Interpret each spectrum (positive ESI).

{"spectrum": "S1", "pepmass": 462.1966, "z": "1+", "MZ": [209.1172,210.1206,251.1276,252.1309,269.1379], "height": [100,5,64,4,12], "ion": ["C12H17O3+","","C14H19O4+","","C14H21O5+"]}
Call: Likely formula C20H28O11 ([M+NH4]+, ion C20H32NO11+). tR 4.5 min.

{"spectrum": "S2", "pepmass": 330.2635, "z": "1+", "MZ": [57.0704,60.0812,71.0858,85.0285,85.1013,95.0855,144.1019,271.1900,330.2635], "height": [2,9,3,100,4,2,2,11,42], "ion": ["","C3H10N+","","C4H5O2+","C6H13+","","","C15H27O4+ (C3H9N lost)","precursor"]}
Call: CAR 11:0, C18H35NO4, [M+H]+; acylcarnitine by its class-specific fragments. The spectrum gives chain length, not branching or attachment site. tR 4.8 min.

{"spectrum": "S3", "pepmass": 410.2894, "z": "1+", "MZ": [55.9962,57.9030,60.0812,60.8910,67.0547,69.0703,79.0545,81.0700,85.0285,91.0540,105.0698,109.1013,119.0856,121.1423,123.1169,132.1019,133.1010,137.0953,144.1016,145.0501,169.0668,189.1639,189.7906,202.1075,294.7151,410.2894], "height": [4,3,10,3,6,4,4,10,66,4,6,7,16,4,6,6,16,4,6,18,4,9,5,5,5,100], "ion": ["","","C3H10N+","","C5H7+","C5H9+","C6H7+","C6H9+","C4H5O2+","C7H7+","C8H9+","C8H13+","C9H11+","","C9H15+","C6H14NO2+","C10H13+","C9H13O+","C7H14NO2+","C6H9O4+","","C14H21+","","C9H16NO4+","","precursor"]}
Call: CAR 16:3;O, C23H39NO5, [M+H]+; acylcarnitine by its class-specific fragments. tR 5.1 min.

{"spectrum": "S4", "pepmass": 316.2478, "z": "1+", "MZ": [60.0812,71.0858,81.0700,85.0285,137.1325,144.1017,257.1745,316.2479], "height": [10,2,2,100,7,2,12,43], "ion": ["C3H10N+","C5H11+","C6H9+","C4H5O2+","","C7H14NO2+","C14H25O4+ (C3H9N lost)","precursor"]}
Call: C17H33NO4, seen as [M+H]+: CAR 10:0. tR 4.4 min.

{"spectrum": "S5", "pepmass": 438.2698, "z": "1+", "MZ": [57.0703,69.0702,71.0859,81.0700,83.0856,85.1014,93.0699,95.0855,97.0648,97.1011,107.0855,109.1014,111.0803,111.1165,121.1011,123.1169,125.0959,129.0906,135.1167,139.1118,141.0181,143.1066,149.1325,153.1273,191.1794,209.1901,227.2007,228.2043], "height": [13,12,9,11,11,5,5,15,6,10,7,12,7,7,14,5,11,5,22,11,27,5,9,6,63,72,100,8], "ion": ["C4H9+","C5H9+","C5H11+","C6H9+","C6H11+","C6H13+","C7H9+","C7H11+","C6H9O+","C7H13+","C8H11+","C8H13+","C7H11O+","C8H15+","C9H13+","C9H15+","C8H13O+","C7H13O2+","C10H15+","C9H15O+","C6H5O4+","C8H15O2+","C11H17+","C10H17O+","C14H23+","C14H25O+","C14H27O2+",""]}
Call: Likely formula C20H36O9 ([M+NH4]+, ion C20H40NO9+). tR 4.7 min.

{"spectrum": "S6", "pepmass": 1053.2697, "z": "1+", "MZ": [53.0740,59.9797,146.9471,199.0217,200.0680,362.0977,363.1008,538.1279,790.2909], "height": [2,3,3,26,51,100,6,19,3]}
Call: Unknown. tR 4.9 min.

{"spectrum": "S7", "pepmass": 429.2116, "z": "1+", "MZ": [69.0701,81.0699,85.0286,91.0543,93.0698,95.0854,97.0284,105.0698,107.0854,109.1010,115.0754,119.0856,121.1012,123.1167,126.0550,133.1011,135.1166,144.0657,147.1168,149.1325,161.1325,162.0756,173.1324,175.1478,189.1638,217.1585,235.1693,253.1790], "height": [15,26,27,16,17,19,17,14,17,17,16,27,14,13,17,44,24,61,23,20,15,16,46,15,51,40,100,26], "ion": ["C5H9+","C6H9+","C4H5O2+","C7H7+","C7H9+","C7H11+","C5H5O2+","C8H9+","C8H11+","C8H13+","C6H11O2+","C9H11+","C9H13+","C9H15+","","C10H13+","C10H15+","","C11H15+","C11H17+","C12H17+","","C13H17+","C13H19+","C14H21+","C15H21O+","C15H23O2+","C15H25O3+"]}
Call: Likely formula C21H32O9 ([M+H]+, ion C21H33O9+). tR 4.2 min.

{"spectrum": "S8", "pepmass": 464.2486, "z": "1+", "MZ": [57.0704,67.0546,69.0702,81.0700,83.0856,95.0856,97.1012,107.0854,109.1013,114.0662,119.0857,121.1014,123.1169,133.1011,135.1170,137.0965,147.1169,149.1331,189.1639,207.1743,217.1965,225.1851,235.1692,235.2052,252.2047,253.1799,271.1897,447.3475], "height": [9,32,24,59,22,46,29,10,32,18,33,27,36,25,10,9,19,9,93,64,10,10,83,11,16,100,54,9], "ion": ["C4H9+","C5H7+","C5H9+","C6H9+","C6H11+","C7H11+","C7H13+","C8H11+","C8H13+","","C9H11+","C9H13+","C9H15+","C10H13+","C10H15+","C9H13O+","C11H15+","C11H17+","C14H21+","C14H23O+","","C14H25O2+","C15H23O2+","C16H27O+","","C15H25O3+","C15H27O4+",""]}
Call: Likely formula C21H34O10 ([M+NH4]+, ion C21H38NO10+). tR 4.8 min.

{"spectrum": "S9", "pepmass": 500.2485, "z": "1+", "MZ": [85.0285,109.1012,113.0231,123.1168,139.1116,141.0182,151.0754,151.1105,152.0786,162.1124,163.0753,175.0753,177.0909,191.1066,193.0861,217.0860,247.0963,271.1690,289.1793,290.1824,291.0857,307.1898,372.1932], "height": [4,3,2,2,3,15,100,3,4,6,26,13,4,35,2,5,4,8,61,4,5,11,3], "ion": ["","","","","","C6H5O4+","C9H11O2+","","","C7H16NO3+","C10H11O2+","C11H11O2+","","C12H15O2+","","C13H13O3+","","C18H23O2+","C18H25O3+","","","C18H27O4+",""]}
Call: Likely formula C24H34O10 ([M+NH4]+, ion C24H38NO10+). tR 4.3 min.

{"spectrum": "S10", "pepmass": 257.2260, "z": "1+", "MZ": [67.0545,69.0702,79.0543,81.0700,83.0856,85.0284,91.0540,93.0698,95.0855,105.0698,107.0855,109.1012,119.0854,121.1011,123.1167,133.1011,135.1167,147.1168,149.1325,161.1324,162.1359,163.1478,175.1481,187.1480,189.1637,201.1637,221.1537,257.2261], "height": [5,2,2,12,9,3,2,6,17,5,7,15,4,15,5,6,15,33,13,32,2,3,21,2,3,5,2,100], "ion": ["C5H7+","C5H9+","C6H7+","C6H9+","C6H11+","","C7H7+","C7H9+","C7H11+","C8H9+","C8H11+","C8H13+","C9H11+","C9H13+","C9H15+","C10H13+","C10H15+","C11H15+","C11H17+","C12H17+ (C7H12 lost)","","C12H19+ (C7H10 lost)","C13H19+ (C6H10 lost)","C14H19+ (C5H10 lost)","C14H21+ (C5H8 lost)","C15H21+ (C4H8 lost)","","precursor"]}
Call: The ion is C19H29+. tR 4.5 min.

{"spectrum": "S11", "pepmass": 448.3054, "z": "1+", "MZ": [76.0396,81.0700,93.0699,95.0855,107.0856,109.1013,119.0853,121.1012,133.1012,135.1168,145.1014,147.1172,159.1169,161.1326,173.1325,177.1637,199.1482,209.1324,211.1485,219.1384,219.1737,227.1437,237.1470,237.1848,255.2105,319.2415,337.2523,412.2848], "height": [64,37,23,45,43,40,24,32,26,31,32,28,41,33,37,19,27,67,25,36,20,41,36,58,72,71,100,91], "ion": ["C2H6NO2+","C6H9+","C7H9+","C7H11+","C8H11+","C8H13+","C9H11+","C9H13+","C10H13+","C10H15+","C11H13+","C11H15+","C12H15+","C12H17+","C13H17+","C13H21+","C15H19+","C16H17+","C16H19+","C14H19O2+","C15H23O+","C16H19O+","","C15H25O2+","C19H27+","C24H31+","C24H33O+","C26H38NO3+ (2 H2O lost)"]}
Call: The ion is C26H42NO5+. tR 4.1 min.

{"spectrum": "S12", "pepmass": 171.1490, "z": "1+", "MZ": [55.0183,55.0548,61.0401,69.0702,72.0446,83.0857,84.0444,88.9525,89.0709,95.0128,96.0684,97.0646,98.0237,100.0756,106.9633,107.0859,108.0421,109.0651,109.0759,111.0440,124.0866,126.0911,129.0655,130.0500,130.9665,148.9771,154.0861,171.1491], "height": [3,10,9,3,42,15,18,19,57,6,4,9,28,42,4,3,11,3,5,9,6,12,4,24,5,14,5,100], "ion": ["C3H3O+","C4H7+","","C5H9+","C3H6NO+ (C6H13N lost)","C6H11+ (C3H8N2O lost)","C4H6NO+ (C5H13N lost)","","C3H9N2O+ (C6H10 lost)","","","C6H9O+ (C3H10N2 lost)","","C5H10NO+ (C4H9N lost)","","C8H11+ (CH8N2O lost)","","","C6H9N2+ (C3H10O lost)","","","C7H12NO+ (C2H7N lost)","","","","","","precursor"]}
Call: Likely formula C9H18N2O ([M+H]+, ion C9H19N2O+). tR 5.2 min.

{"spectrum": "S13", "pepmass": 407.2791, "z": "1+", "MZ": [81.0702,95.0856,105.0699,107.0857,109.1014,145.1014,147.1166,159.1175,161.1324,185.1328,191.1067,197.1323,199.1477,213.1638,225.1637,231.1746,243.1378,245.1532,271.1689,285.1847,307.2416,308.2448,317.2271,335.2370,353.2477,354.2511,371.2582,389.2699], "height": [6,7,5,7,6,10,12,8,6,6,7,11,7,19,7,9,43,7,8,5,40,5,5,33,100,11,29,12], "ion": ["C6H9+","C7H11+","C8H9+","C8H11+","C8H13+","C11H13+","C11H15+","C12H15+","C12H17+","C14H17+","C12H15O2+","C15H17+","C15H19+","C16H21+","","C16H23O+","","C16H21O2+","","","C23H31+","","C24H29+ (H10O5 lost)","C24H31O+ (H8O4 lost)","C24H33O2+ (3 H2O lost)","","C24H35O3+ (2 H2O lost)","C24H37O4+ (H2O lost)"]}
Call: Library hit: 3-alpha-7-beta-12-keto; C24H38O5; [M+H]+; CC(CCC(=O)O)C1CCC2C3C(O)CC4CC(O)CCC4(C)C3CC(=O)C12C. tR 4.6 min.

{"spectrum": "S14", "pepmass": 342.2639, "z": "1+", "MZ": [60.0812,81.0700,83.0856,85.0285,86.0317,95.0855,97.1011,105.0336,137.1324,144.1019,163.0751,163.1483,181.1586,283.1898,342.2640], "height": [10,4,2,100,4,2,5,2,3,3,3,6,5,13,61], "ion": ["C3H10N+","","","C4H5O2+","","","C7H13+","","","","","C12H19+","C12H21O+","C16H27O4+ (C3H9N lost)","precursor"]}
Call: Level 3: CAR 12:1 | C19H35NO4 | [M+H]+. tR 4.8 min.

{"spectrum": "S15", "pepmass": 360.2740, "z": "1+", "MZ": [60.0812,81.0698,85.0285,95.0853,103.0389,145.0494,181.1584,283.1897,360.2742], "height": [14,5,100,2,5,8,2,2,59], "ion": ["C3H10N+","C6H9+","C4H5O2+","","C4H7O3+","C6H9O4+","","","precursor"]}
Call: CAR 12:0;O, C19H37NO5, [M+H]+; acylcarnitine by its class-specific fragments. tR 4.6 min.

{"spectrum": "S16", "pepmass": 382.2583, "z": "1+", "MZ": [60.0812,67.0546,69.0700,71.0493,79.0544,81.0700,83.0491,85.0285,91.0541,93.0698,95.0855,97.0646,105.0698,107.0856,109.1012,112.0756,115.0867,119.0854,121.1011,129.0547,133.1011,135.1168,144.1017,161.1325,179.1428,213.0758,239.0909,382.2589], "height": [16,7,4,7,8,13,2,27,14,11,22,2,12,6,4,3,2,26,5,5,12,9,6,28,4,13,2,100], "ion": ["C3H10N+","C5H7+","C5H9+","C4H7O+","C6H7+","C6H9+","C5H7O+","C4H5O2+","C7H7+","C7H9+","C7H11+","C6H9O+","C8H9+","C8H11+","C8H13+","C6H10NO+","","C9H11+","C9H13+","C6H9O3+","C10H13+","C10H15+","C7H14NO2+","C12H17+","C12H19O+","C10H13O5+","C12H15O5+","precursor"]}
Call: Level 3: CAR 14:3;O | C21H35NO5 | [M+H]+. tR 4.5 min.

{"spectrum": "S17", "pepmass": 428.3002, "z": "1+", "MZ": [51.9969,60.0813,67.0541,81.0700,83.0854,84.0808,85.0284,95.0854,98.0652,114.0660,123.1169,125.1644,133.0649,203.1805,221.1904,269.8581,369.2282,382.3053,428.2999], "height": [4,10,5,7,5,8,100,8,6,7,7,6,19,5,7,5,7,6,81], "ion": ["","C3H10N+","C5H7+","C6H9+","C6H11+","C5H10N+","C4H5O2+","C7H11+","","","C9H15+","","C9H9O+","","C15H25O+","","C20H33O6+ (C3H9N lost)","","precursor"]}
Call: acylcarnitine; CAR 16:2;O2; C23H41NO6; [M+H]+. tR 5.1 min.

{"spectrum": "S18", "pepmass": 356.2791, "z": "1+", "MZ": [60.0812,69.0338,80.0907,81.0701,84.0444,85.0285,91.9297,95.0854,107.0853,109.1007,123.1167,135.1161,143.0941,151.1484,177.1636,202.1076,297.2055,309.8981,356.2793], "height": [7,7,2,6,17,100,3,3,4,4,5,4,4,5,4,4,4,3,52], "ion": ["C3H10N+","C4H5O+","","C6H9+","C4H6NO+","C4H5O2+","","","C8H11+","","C9H15+","","","C11H19+","C13H21+","","","","precursor"]}
Call: Level 3: CAR 13:1 | C20H37NO4 | [M+H]+. tR 5.1 min.

{"spectrum": "S19", "pepmass": 338.2321, "z": "1+", "MZ": [60.0812,67.0546,79.0544,81.0700,85.0285,86.0318,93.0699,107.0855,135.1167,144.1020,149.1326,157.0496,159.1169,177.1275,195.1380,279.1586,338.2324], "height": [9,2,6,4,100,2,6,4,6,3,16,3,5,5,2,17,59], "ion": ["C3H10N+","","C6H7+","C6H9+","C4H5O2+","","C7H9+","C8H11+","C10H15+","","C11H17+","","C12H15+","C12H17O+","","C16H23O4+ (C3H9N lost)","precursor"]}
Call: CAR 12:3, C19H31NO4, [M+H]+; acylcarnitine by its class-specific fragments. tR 4.3 min.

{"spectrum": "S20", "pepmass": 274.1831, "z": "1+", "MZ": [55.0547,61.0111,67.0546,69.0702,81.0700,83.0856,85.0107,95.0855,97.1012,105.0698,109.1012,111.1168,119.0855,121.1011,123.0803,127.0212,127.1118,133.1012,135.1168,137.1324,145.0318,161.1325,169.1046,179.1430,183.1201,211.1151,229.1257,257.1567], "height": [11,17,11,59,36,14,13,53,8,8,10,9,19,7,8,29,7,12,17,27,37,39,100,11,17,39,87,69], "ion": ["C4H7+","C2H5S+","C5H7+","C5H9+","C6H9+","C6H11+","C4H5S+","C7H11+","C7H13+","C8H9+","C8H13+","C8H15+","C9H11+","C9H13+","C8H11O+","C6H7OS+","C8H15O+","C10H13+","C10H15+","C10H17+","C6H9O2S+","C12H17+","C10H17S+","C12H19O+ (C2H9NOS lost)","C11H19S+ (C3H9NO2 lost)","C12H19OS+ (C2H9NO lost)","C12H21O2S+ (C2H7N lost)","C14H25O2S+ (NH3 lost)"]}
Call: The ion is C14H28NO2S+. tR 4.4 min.

{"spectrum": "S21", "pepmass": 313.2112, "z": "1+", "MZ": [57.0703,61.0401,67.0546,69.0701,81.0700,83.0605,83.0855,84.0444,85.0284,93.0698,95.0854,101.0708,107.0855,109.1012,121.1012,123.1168,129.0657,130.0499,135.1169,147.0764,149.1328,153.1277,167.1429,170.0966,184.1696,255.1584,296.1856,313.2120], "height": [3,9,2,7,8,8,11,20,44,7,7,7,5,3,5,2,24,100,3,41,10,2,15,8,9,11,8,25], "ion": ["","","","C5H9+","C6H9+","C4H7N2+","C6H11+","C4H6NO+","C4H5O2+","C7H9+","C7H11+","C4H9N2O+","C8H11+","","C9H13+","","C5H9N2O2+","C5H8NO3+","","C5H11N2O3+","C11H17+","","C11H19O+","C12H12N+","C11H22NO+","C14H23O4+ (C2H6N2 lost)","C16H26NO4+ (NH3 lost)","precursor"]}
Call: The ion is C16H29N2O4+. Likely class: Carboxylic acids and derivatives. tR 4.6 min.

{"spectrum": "S22", "pepmass": 344.2432, "z": "1+", "MZ": [57.0703,60.0812,71.0858,81.0699,85.0285,113.1324,123.1167,141.1272,144.1019,145.0495,162.1125,183.1378,201.1483,285.1693,344.2432], "height": [27,20,50,2,29,5,10,6,8,4,3,2,3,3,100], "ion": ["C4H9+","C3H10N+","C5H11+","","C4H5O2+","C8H17+","C9H15+","C9H17O+","C7H14NO2+","C6H9O4+","C7H16NO3+","C11H19O2+","C11H21O3+","C15H25O5+ (C3H9N lost)","precursor"]}
Call: Fragments are those of a acylcarnitine. Mass fits CAR 11:1;O, C18H33NO5, as [M+H]+. The places of the oxygens and of any double bond are not determined. tR 4.2 min.

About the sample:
Source: Homo sapiens
Acquired on: Q Exactive
Preparation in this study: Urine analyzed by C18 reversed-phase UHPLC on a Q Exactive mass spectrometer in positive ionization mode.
Clinical group: healthy
Material: urine
Method: C18 RP-UHPLC positive mode, Q Exactive
Study: SEED Grants - - Urine
Keywords: GNPS, Urine, SEED Grants, Metabolomics
Accession: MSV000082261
